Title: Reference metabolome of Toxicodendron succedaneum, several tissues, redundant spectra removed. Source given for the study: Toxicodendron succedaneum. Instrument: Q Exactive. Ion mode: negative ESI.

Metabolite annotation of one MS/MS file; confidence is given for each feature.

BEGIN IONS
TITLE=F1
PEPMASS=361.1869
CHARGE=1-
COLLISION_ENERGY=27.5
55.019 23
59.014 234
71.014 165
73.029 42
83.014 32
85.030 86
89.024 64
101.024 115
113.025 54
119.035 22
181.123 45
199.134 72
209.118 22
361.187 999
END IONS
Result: Likely formula C17H30O8 ([M-H]-, ion C17H29O8-).
Fragment ions: m/z 55.019 C3H3O- | m/z 59.014 C2H3O2- | m/z 71.014 C3H3O2- | m/z 73.029 C3H5O2- | m/z 83.014 C4H3O2- | m/z 85.030 C4H5O2- | m/z 89.024 C3H5O3- | m/z 101.024 C4H5O3- | m/z 113.025 C5H5O3- | m/z 119.035 C4H7O4- | m/z 181.123 C11H17O2- loss of C6H12O6 | m/z 199.134 C11H19O3- loss of C6H10O5 | m/z 209.118 C12H17O3- loss of C5H12O5 | m/z 361.187 precursor

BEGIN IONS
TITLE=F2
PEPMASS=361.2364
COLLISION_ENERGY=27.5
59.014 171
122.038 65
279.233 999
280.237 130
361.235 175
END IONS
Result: Unassigned.

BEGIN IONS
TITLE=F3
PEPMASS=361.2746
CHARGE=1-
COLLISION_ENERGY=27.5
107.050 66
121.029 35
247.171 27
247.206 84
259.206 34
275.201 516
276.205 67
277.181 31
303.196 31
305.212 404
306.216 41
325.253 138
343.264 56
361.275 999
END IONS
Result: Likely formula C23H38O3 ([M-H]-, ion C23H37O3-).
Chance of each structure for C23H38O3 [M-H]-: C=CCCC(O)C(O)CCCCCCCCCCCc1cccc(O)c1 (in silico) (11%) | other (89%)
Fragment ions: m/z 107.050 C7H7O- | m/z 121.029 C7H5O2- | m/z 247.171 C16H23O2- loss of C7H14O | m/z 247.206 C17H27O- loss of C6H10O2 | m/z 275.201 C18H27O2- loss of C5H10O | m/z 277.181 C17H25O3- loss of C6H12 | m/z 303.196 C19H27O3- loss of C4H10 | m/z 305.212 C19H29O3- loss of C4H8 | m/z 343.264 C23H35O2- loss of H2O | m/z 361.275 precursor

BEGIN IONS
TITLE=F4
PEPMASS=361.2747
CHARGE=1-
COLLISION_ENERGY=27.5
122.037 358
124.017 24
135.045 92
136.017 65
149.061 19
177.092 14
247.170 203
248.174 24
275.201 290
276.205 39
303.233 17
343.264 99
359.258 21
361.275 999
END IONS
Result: Likely formula C23H38O3 ([M-H]-, ion C23H37O3-).
Fragment ions: m/z 122.037 C7H6O2-• | m/z 135.045 C8H7O2- | m/z 136.017 C7H4O3-• | m/z 149.061 C9H9O2- | m/z 247.170 C16H23O2- loss of C7H14O | m/z 275.201 C18H27O2- loss of C5H10O | m/z 303.233 C20H31O2- loss of C3H6O | m/z 343.264 C23H35O2- loss of H2O | m/z 361.275 precursor

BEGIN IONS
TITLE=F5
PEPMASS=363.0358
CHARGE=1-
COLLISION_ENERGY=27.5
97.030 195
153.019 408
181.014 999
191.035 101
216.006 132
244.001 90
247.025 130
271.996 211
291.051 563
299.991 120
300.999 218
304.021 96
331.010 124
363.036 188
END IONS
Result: The ion is C16H11O10-.
Fragment ions: m/z 97.030 C5H5O2- | m/z 153.019 C7H5O4- | m/z 181.014 C8H5O5- loss of C8H6O5 | m/z 191.035 C10H7O4- loss of C6H4O6 | m/z 247.025 C12H7O6- loss of C4H4O4 | m/z 291.051 C14H11O7- loss of C2O3 | m/z 363.036 precursor
